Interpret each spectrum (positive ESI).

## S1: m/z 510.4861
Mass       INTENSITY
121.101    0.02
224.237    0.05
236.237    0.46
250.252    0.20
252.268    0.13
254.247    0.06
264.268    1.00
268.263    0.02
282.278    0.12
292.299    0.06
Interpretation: Fragments are those of a ceramide. Mass fits Cer 32:1;O2, C32H63NO3, as [M+H]+. Sum composition; the individual chains are not resolved. Retention time: 505 s.
Assigned peaks: 224.237: C15H30N+ | 236.237: C16H30N+ | 250.252: C17H32N+ | 252.268: C17H34N+ | 254.247: C16H32NO+ | 264.268: C18H34N+ | 282.278: C18H36NO+ | 292.299: C20H38N+

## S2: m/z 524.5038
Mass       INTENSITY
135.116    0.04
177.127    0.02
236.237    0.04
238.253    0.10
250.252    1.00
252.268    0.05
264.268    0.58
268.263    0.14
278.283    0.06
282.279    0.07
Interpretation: Cer 33:1;O2, C33H65NO3, [M+H]+; ceramide by its class-specific fragments. Sum composition; the individual chains are not resolved. Retention time: 515 s.
Assigned peaks: 135.116: C10H15+ | 238.253: C16H32N+ | 250.252: C17H32N+ | 252.268: C17H34N+ | 264.268: C18H34N+ | 268.263: C17H34NO+ | 278.283: C19H36N+ | 282.279: C18H36NO+

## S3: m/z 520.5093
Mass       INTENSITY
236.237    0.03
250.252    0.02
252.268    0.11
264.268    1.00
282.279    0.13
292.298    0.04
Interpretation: Fragments are those of a ceramide. Mass fits Cer 18:1;O2/16:0, C34H67NO3, as [M+H-H2O]+. Retention time: 526 s.
Assigned peaks: 252.268: C17H34N+ | 264.268: C18H34N+ | 282.279: C18H36NO+

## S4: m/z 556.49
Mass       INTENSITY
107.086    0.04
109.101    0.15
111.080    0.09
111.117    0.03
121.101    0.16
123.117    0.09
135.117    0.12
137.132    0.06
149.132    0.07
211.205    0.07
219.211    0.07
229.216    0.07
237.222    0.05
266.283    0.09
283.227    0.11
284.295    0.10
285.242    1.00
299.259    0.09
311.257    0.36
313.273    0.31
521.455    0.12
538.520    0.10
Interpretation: [M+NH4]+ of DG 14:0_16:1, C33H62O5 (rule-based lipid annotation). Retention time: 526 s.
Assigned peaks: 107.086: C8H11+ | 109.101: C8H13+ | 111.080: C7H11O+ | 123.117: C9H15+ | 135.117: C10H15+ | 137.132: C10H17+ | 149.132: C11H17+ | 211.205: C14H27O+ | 219.211: C16H27+ | 229.216: C14H29O2+ | 237.222: C16H29O+ | 283.227: C17H31O3+ | 284.295: C18H38NO+ | 285.242: C17H33O3+ | 299.259: C18H35O3+ | 311.257: C19H35O3+ | 313.273: C19H37O3+ | 521.455: C33H61O4+ (H2O + NH3 lost)

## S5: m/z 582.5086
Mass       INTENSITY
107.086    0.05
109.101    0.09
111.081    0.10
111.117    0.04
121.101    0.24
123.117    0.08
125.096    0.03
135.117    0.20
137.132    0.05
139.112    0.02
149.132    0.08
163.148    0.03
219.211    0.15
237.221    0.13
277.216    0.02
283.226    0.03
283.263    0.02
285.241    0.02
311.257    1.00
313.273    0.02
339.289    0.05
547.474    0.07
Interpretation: Lipid: DG 16:1_16:1 (C35H64O5, [M+NH4]+). Retention time: 528 s.
Assigned peaks: 107.086: C8H11+ | 109.101: C8H13+ | 111.081: C7H11O+ | 111.117: C8H15+ | 123.117: C9H15+ | 135.117: C10H15+ | 137.132: C10H17+ | 149.132: C11H17+ | 219.211: C16H27+ | 237.221: C16H29O+ | 311.257: C19H35O3+ | 339.289: C21H39O3+ | 547.474: C35H63O4+ (H2O + NH3 lost)

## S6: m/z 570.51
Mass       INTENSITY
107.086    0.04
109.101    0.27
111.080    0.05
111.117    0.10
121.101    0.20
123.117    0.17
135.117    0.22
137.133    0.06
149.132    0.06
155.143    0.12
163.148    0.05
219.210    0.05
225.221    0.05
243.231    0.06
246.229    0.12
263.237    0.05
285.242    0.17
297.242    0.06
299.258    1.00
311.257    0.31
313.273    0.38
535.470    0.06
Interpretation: Lipid: DG 31:1 (C34H64O5, [M+NH4]+). Only the total of carbons and double bonds is known. Retention time: 535 s.
Assigned peaks: 107.086: C8H11+ | 109.101: C8H13+ | 111.080: C7H11O+ | 111.117: C8H15+ | 123.117: C9H15+ | 135.117: C10H15+ | 137.133: C10H17+ | 149.132: C11H17+ | 155.143: C10H19O+ | 163.148: C12H19+ | 219.210: C16H27+ | 225.221: C15H29O+ | 243.231: C15H31O2+ | 263.237: C18H31O+ | 285.242: C17H33O3+ | 297.242: C18H33O3+ | 299.258: C18H35O3+ | 311.257: C19H35O3+ | 313.273: C19H37O3+ | 535.470: C34H63O4+ (H2O + NH3 lost)

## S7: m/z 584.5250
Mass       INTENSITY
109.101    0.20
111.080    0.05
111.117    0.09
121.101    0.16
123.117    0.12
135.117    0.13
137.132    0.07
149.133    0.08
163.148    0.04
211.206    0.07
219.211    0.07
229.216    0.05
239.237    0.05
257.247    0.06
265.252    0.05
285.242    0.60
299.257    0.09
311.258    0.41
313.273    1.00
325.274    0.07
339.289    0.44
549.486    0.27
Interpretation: Level 3: DG 32:1 | C35H66O5 | [M+NH4]+. Only the total of carbons and double bonds is known. Retention time: 541 s.
Assigned peaks: 109.101: C8H13+ | 111.080: C7H11O+ | 111.117: C8H15+ | 123.117: C9H15+ | 135.117: C10H15+ | 137.132: C10H17+ | 149.133: C11H17+ | 163.148: C12H19+ | 211.206: C14H27O+ | 219.211: C16H27+ | 229.216: C14H29O2+ | 239.237: C16H31O+ | 257.247: C16H33O2+ | 265.252: C18H33O+ | 285.242: C17H33O3+ | 299.257: C18H35O3+ | 311.258: C19H35O3+ | 313.273: C19H37O3+ | 325.274: C20H37O3+ | 339.289: C21H39O3+ | 549.486: C35H65O4+ (H2O + NH3 lost)

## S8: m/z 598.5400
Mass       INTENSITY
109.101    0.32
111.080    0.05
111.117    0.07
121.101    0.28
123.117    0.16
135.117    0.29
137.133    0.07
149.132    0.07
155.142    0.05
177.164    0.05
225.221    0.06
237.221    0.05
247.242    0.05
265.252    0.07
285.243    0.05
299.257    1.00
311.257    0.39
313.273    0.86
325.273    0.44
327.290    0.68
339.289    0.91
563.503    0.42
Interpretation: Level 3: DG 33:1 | C36H68O5 | [M+NH4]+. Only the total of carbons and double bonds is known. Retention time: 551 s.
Assigned peaks: 109.101: C8H13+ | 111.080: C7H11O+ | 111.117: C8H15+ | 123.117: C9H15+ | 135.117: C10H15+ | 137.133: C10H17+ | 149.132: C11H17+ | 155.142: C10H19O+ | 177.164: C13H21+ | 225.221: C15H29O+ | 237.221: C16H29O+ | 247.242: C18H31+ | 265.252: C18H33O+ | 299.257: C18H35O3+ | 311.257: C19H35O3+ | 313.273: C19H37O3+ | 325.273: C20H37O3+ | 327.290: C20H39O3+ | 339.289: C21H39O3+ | 563.503: C36H67O4+ (H2O + NH3 lost)

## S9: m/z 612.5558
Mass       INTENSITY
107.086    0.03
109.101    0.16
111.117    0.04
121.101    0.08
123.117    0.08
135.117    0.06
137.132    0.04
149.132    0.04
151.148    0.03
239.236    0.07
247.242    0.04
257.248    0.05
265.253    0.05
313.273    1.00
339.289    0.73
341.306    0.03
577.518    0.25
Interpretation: Head-group and chain ions give diacylglycerol: DG 16:0_18:1, C37H70O5, [M+NH4]+. Double-bond positions are not determined. Retention time: 563 s.
Assigned peaks: 109.101: C8H13+ | 111.117: C8H15+ | 123.117: C9H15+ | 135.117: C10H15+ | 149.132: C11H17+ | 239.236: C16H31O+ | 247.242: C18H31+ | 257.248: C16H33O2+ | 265.253: C18H33O+ | 313.273: C19H37O3+ | 339.289: C21H39O3+ | 577.518: C37H69O4+ (H2O + NH3 lost)

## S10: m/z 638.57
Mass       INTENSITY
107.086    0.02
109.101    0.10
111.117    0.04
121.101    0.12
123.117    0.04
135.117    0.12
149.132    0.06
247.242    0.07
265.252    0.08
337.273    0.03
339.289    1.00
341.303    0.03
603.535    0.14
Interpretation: Lipid: DG 18:1_18:1 (C39H72O5, [M+NH4]+). Retention time: 565 s.
Assigned peaks: 109.101: C8H13+ | 135.117: C10H15+ | 149.132: C11H17+ | 247.242: C18H31+ | 265.252: C18H33O+ | 339.289: C21H39O3+ | 603.535: C39H71O4+ (H2O + NH3 lost)

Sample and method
Listed for the study as a whole: Homo sapiens, Felis catus
Instrument: qExactive
Sample metadata: method: C18 reversed phase, positive mode, QExactive, data-dependent MS/MS; extract: 70% methanol swab extract
Data set: Fermentation Festival Samples GNPS
Keywords: Fermentation
Repository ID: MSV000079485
